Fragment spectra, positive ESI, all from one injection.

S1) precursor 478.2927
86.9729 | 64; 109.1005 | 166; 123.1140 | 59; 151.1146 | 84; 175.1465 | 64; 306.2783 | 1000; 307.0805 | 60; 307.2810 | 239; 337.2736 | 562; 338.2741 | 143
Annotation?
Lipid: LPE 18:2 (C23H44NO7P, [M+H]+). RT 8.3 min.
Assigned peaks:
  109.1005 C8H13+
  306.2783 C20H36NO+
  337.2736 C21H37O3+

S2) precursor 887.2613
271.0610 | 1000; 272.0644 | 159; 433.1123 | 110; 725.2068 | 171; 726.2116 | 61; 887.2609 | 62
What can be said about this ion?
Ion C42H47O21+, likely [M]+ of C42H47O21; structure open. RT 4.8 min.
Ranked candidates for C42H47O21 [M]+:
  Pelargonidin 3-(4'''-p-coumarylrutinoside)-5-glucoside, CC1OC(OCC2OC(Oc3cc4c(OC5OC(CO)C(O)C(O)C5O)cc(O)cc4[o+]c3-c3ccc(O)cc3)C(O)C(O)C2O)C(O)C(O)C1OC(=O)C=Cc1ccc(O)cc1 0.46
  something else 0.54
Assigned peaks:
  271.0610 C15H11O5+
  433.1123 C21H21O10+
  725.2068 C36H37O16+
  887.2609 precursor

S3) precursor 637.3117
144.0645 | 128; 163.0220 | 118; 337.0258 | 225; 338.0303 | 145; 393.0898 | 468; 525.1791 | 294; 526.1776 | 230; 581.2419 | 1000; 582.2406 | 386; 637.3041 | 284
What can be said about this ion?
Unassigned. RT 11.0 min.

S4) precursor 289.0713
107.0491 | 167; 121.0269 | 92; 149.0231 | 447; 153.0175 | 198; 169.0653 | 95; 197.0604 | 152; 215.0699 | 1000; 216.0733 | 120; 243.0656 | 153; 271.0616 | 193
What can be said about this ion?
The ion is C15H13O6+. RT 4.5 min.
Assigned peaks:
  107.0491 C7H7O+
  149.0231 C8H5O3+
  153.0175 C7H5O4+
  169.0653 C12H9O+
  197.0604 C13H9O2+
  215.0699 C13H11O3+
  243.0656 C14H11O4+
  271.0616 C15H11O5+

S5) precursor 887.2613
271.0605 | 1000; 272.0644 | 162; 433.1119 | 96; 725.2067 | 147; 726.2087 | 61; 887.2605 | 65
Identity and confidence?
Ion C42H47O21+, likely [M]+ of C42H47O21; structure open. RT 4.8 min.
Ranked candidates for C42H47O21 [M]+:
  Pelargonidin 3-(4'''-p-coumarylrutinoside)-5-glucoside, CC1OC(OCC2OC(Oc3cc4c(OC5OC(CO)C(O)C(O)C5O)cc(O)cc4[o+]c3-c3ccc(O)cc3)C(O)C(O)C2O)C(O)C(O)C1OC(=O)C=Cc1ccc(O)cc1 0.46
  something else 0.54
Assigned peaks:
  271.0605 C15H11O5+
  433.1119 C21H21O10+
  725.2067 C36H37O16+
  887.2605 precursor

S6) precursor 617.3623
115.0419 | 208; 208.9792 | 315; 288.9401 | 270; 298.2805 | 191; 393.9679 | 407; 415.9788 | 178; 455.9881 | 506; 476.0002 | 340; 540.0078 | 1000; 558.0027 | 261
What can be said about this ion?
No confident match or formula. RT 10.6 min.

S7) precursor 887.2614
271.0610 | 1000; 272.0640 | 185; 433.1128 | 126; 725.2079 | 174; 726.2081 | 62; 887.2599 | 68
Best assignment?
Ion C42H47O21+, likely [M]+ of C42H47O21; structure open. RT 4.8 min.
Ranked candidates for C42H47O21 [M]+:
  Pelargonidin 3-(4'''-p-coumarylrutinoside)-5-glucoside, CC1OC(OCC2OC(Oc3cc4c(OC5OC(CO)C(O)C(O)C5O)cc(O)cc4[o+]c3-c3ccc(O)cc3)C(O)C(O)C2O)C(O)C(O)C1OC(=O)C=Cc1ccc(O)cc1 0.46
  something else 0.54
Assigned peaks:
  271.0610 C15H11O5+
  433.1128 C21H21O10+
  725.2079 C36H37O16+
  887.2599 precursor

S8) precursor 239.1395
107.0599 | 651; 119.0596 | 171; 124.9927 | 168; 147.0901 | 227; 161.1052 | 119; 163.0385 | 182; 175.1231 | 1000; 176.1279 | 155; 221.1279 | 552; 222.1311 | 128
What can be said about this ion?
Ion C12H19N2O3+, likely [M+H]+ of C12H18N2O3; structure open. RT 4.1 min.
Assigned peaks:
  107.0599 C6H7N2+
  119.0596 C7H7N2+
  175.1231 C11H15N2+
  221.1279 C12H17N2O2+

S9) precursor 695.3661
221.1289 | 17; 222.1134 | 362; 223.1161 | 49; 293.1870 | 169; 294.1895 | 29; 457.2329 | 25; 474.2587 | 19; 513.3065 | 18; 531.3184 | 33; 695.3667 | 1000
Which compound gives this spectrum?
Ion C37H51N4O9+, likely [M+H]+ of C37H50N4O9; structure open. Class: Phenols. RT 4.8 min.
Ranked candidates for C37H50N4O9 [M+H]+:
  NCCCN(CCCCN(CCCNC(=O)CCc1ccc(O)c(O)c1)C(=O)CCc1ccc(O)c(O)c1)C(=O)CCc1ccc(O)c(O)c1 0.19
  O=C(CCc1ccc(O)c(O)c1)NCCCNCCCCN(CCCNC(=O)CCc1ccc(O)c(O)c1)C(=O)CCc1ccc(O)c(O)c1 (in silico) 0.19
  something else 0.62
Assigned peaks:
  221.1289 C12H17N2O2+
  222.1134 C12H16NO3+
  293.1870 C16H25N2O3+
  457.2329 C25H33N2O6+
  474.2587 C25H36N3O6+
  695.3667 precursor

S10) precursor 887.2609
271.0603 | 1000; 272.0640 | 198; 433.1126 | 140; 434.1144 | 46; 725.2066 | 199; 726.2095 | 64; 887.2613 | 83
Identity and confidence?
Ion C42H47O21+, likely [M]+ of C42H47O21; structure open. RT 5.4 min.
Ranked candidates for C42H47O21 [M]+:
  Pelargonidin 3-(4'''-p-coumarylrutinoside)-5-glucoside, CC1OC(OCC2OC(Oc3cc4c(OC5OC(CO)C(O)C(O)C5O)cc(O)cc4[o+]c3-c3ccc(O)cc3)C(O)C(O)C2O)C(O)C(O)C1OC(=O)C=Cc1ccc(O)cc1 0.46
  something else 0.54
Assigned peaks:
  271.0603 C15H11O5+
  433.1126 C21H21O10+
  725.2066 C36H37O16+
  887.2613 precursor

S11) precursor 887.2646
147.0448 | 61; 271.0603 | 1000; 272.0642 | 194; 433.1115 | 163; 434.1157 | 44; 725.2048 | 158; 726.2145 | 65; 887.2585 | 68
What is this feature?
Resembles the [M]+ spectrum of a known compound (COc1cc(-c2[o+]c3cccc(OC4OC(CO)C(O)C(O)C4O)c3cc2OC2OC(COC3OC(C)C(OC(=O)C=Cc4ccc(O)cc4)C(O)C3O)C(O)C(O)C2O)cc(O)c1O, m/z 917.2710); the precursor differs by -CH2O. Ion formula C42H47O21+. The scaffold is a hypothesis. RT 4.6 min.
Assigned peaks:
  147.0448 C9H7O2+
  271.0603 C15H11O5+
  433.1115 C21H21O10+
  725.2048 C36H37O16+
  887.2585 precursor

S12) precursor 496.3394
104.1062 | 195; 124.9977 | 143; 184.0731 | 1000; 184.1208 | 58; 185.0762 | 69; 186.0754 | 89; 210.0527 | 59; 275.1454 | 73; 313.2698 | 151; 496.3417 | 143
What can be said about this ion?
LPC 16:0, C24H50NO7P, [M+H]+; lysophosphatidylcholine by its class-specific fragments. RT 8.7 min.
Assigned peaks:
  104.1062 C5H14NO+
  184.0731 C5H15NO4P+
  186.0754 C8H12NO4+
  210.0527 C6H13NO5P+
  496.3417 precursor

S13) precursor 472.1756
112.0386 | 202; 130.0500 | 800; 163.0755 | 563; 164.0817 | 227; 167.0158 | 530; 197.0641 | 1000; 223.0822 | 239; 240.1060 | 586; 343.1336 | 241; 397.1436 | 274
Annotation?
Ion C20H30N3O8S+, likely [M+H]+ of C20H29N3O8S; structure open. Class: Carboxylic acids and derivatives. RT 5.2 min.
Ranked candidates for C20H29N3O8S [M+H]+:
  CC(C)(C)c1cc(O)c(SCC(NC(=O)CCC(N)C(=O)O)C(=O)NCC(=O)O)cc1O 0.11
  something else 0.89
Assigned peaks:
  112.0386 C5H6NO2+
  130.0500 C5H8NO3+
  163.0755 C10H11O2+
  167.0158 C8H7O2S+
  223.0822 C8H15O7+
  343.1336 C15H23N2O5S+
  397.1436 C18H25N2O6S+

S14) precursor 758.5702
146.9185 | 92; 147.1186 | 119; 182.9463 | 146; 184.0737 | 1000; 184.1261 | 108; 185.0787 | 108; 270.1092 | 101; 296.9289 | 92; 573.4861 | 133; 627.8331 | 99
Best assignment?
phosphatidylcholine; PC 34:2; C42H80NO8P; [M+H]+. RT 11.7 min.
Assigned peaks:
  184.0737 C5H15NO4P+
  270.1092 C9H21NO6P+
  573.4861 C37H65O4+

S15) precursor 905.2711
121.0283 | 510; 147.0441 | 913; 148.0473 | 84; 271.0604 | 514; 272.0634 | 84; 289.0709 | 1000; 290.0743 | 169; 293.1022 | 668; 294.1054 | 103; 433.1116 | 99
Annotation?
Ion C42H49O22+, likely [M+H]+ of C42H48O22; structure open. RT 5.0 min.
Ranked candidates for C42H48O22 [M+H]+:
  CC1OC(OCC2OC(OC3=C(c4ccc(O)c(O)c4)OC4=CC(O)C=C(OC5OC(CO)C(O)C(O)C5O)C4=C3)C(O)C(O)C2O)C(O)C(O)C1OC(=O)C=Cc1ccc(O)cc1 (in silico) 0.13
  something else 0.87
Assigned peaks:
  121.0283 C7H5O2+
  147.0441 C9H7O2+
  271.0604 C15H11O5+
  289.0709 C15H13O6+
  293.1022 C15H17O6+
  433.1116 C21H21O10+

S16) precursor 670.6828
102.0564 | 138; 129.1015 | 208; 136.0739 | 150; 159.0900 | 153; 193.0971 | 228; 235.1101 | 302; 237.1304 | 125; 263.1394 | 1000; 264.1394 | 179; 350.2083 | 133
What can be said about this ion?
Unknown. RT 5.6 min.

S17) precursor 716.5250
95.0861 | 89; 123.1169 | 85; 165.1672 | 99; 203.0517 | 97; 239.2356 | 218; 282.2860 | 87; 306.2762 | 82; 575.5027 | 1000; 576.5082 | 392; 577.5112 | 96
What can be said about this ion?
[M+H]+ of PE 34:2, C39H74NO8P (rule-based lipid annotation). RT 12.2 min.
Assigned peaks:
  95.0861 C7H11+
  123.1169 C9H15+
  239.2356 C16H31O+
  575.5027 C37H67O4+

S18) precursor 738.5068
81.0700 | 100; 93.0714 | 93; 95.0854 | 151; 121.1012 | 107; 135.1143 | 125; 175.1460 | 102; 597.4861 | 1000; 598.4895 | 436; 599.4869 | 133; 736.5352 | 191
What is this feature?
phosphatidylethanolamine; PE 36:5; C41H72NO8P; [M+H]+. RT 12.5 min.
Assigned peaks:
  81.0700 C6H9+
  95.0854 C7H11+
  121.1012 C9H13+
  597.4861 C39H65O4+

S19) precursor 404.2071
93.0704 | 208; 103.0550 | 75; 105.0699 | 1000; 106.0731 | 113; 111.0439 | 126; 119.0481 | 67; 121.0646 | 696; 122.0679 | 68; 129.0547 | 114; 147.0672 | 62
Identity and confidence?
Ion C22H30NO6+, likely [M+NH4]+ of C22H26O6; structure open. RT 7.3 min.
Ranked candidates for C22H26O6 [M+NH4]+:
  Cc1ccc(C2OC3COC(c4ccc(C)cc4)OC3C(C(O)CO)O2)cc1 0.47
  Cc1ccc(C2OCC(C(O)C(O)C3COC(c4ccc(C)cc4)O3)O2)cc1 0.09
  Cc1ccccc1C1OC2COC(c3ccccc3C)OC2C(C(O)CO)O1 0.04
  Cc1ccc(C2OCC(C3OC(c4ccc(C)cc4)OC3C(O)CO)O2)cc1 0.03
  something else 0.37
Assigned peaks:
  93.0704 C7H9+
  103.0550 C8H7+
  105.0699 C8H9+
  111.0439 C6H7O2+
  119.0481 C8H7O+
  121.0646 C8H9O+
  129.0547 C6H9O3+

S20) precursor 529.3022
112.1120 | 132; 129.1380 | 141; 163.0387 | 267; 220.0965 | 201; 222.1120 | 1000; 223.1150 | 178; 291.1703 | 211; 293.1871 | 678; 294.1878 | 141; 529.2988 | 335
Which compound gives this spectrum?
Ion C28H41N4O6+, likely [M+H]+ of C28H40N4O6; structure open. Class: Phenols. RT 4.0 min.
Assigned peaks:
  112.1120 C7H14N+
  129.1380 C7H17N2+
  163.0387 C9H7O3+
  220.0965 C12H14NO3+
  222.1120 C12H16NO3+
  291.1703 C16H23N2O3+
  293.1871 C16H25N2O3+
  529.2988 precursor

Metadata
Organism or sample type: Solanum tuberosum
MS platform: maXis Impact
Study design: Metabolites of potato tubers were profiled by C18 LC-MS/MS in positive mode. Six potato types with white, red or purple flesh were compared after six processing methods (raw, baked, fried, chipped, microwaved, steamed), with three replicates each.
Run details: method: C18 reversed-phase, positive polarity, maXis Impact; flesh color: Red; strain: All Red; material: potato tuber; treatment: Fries
Study: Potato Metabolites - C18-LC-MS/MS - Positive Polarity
Tags: Potato metabolites
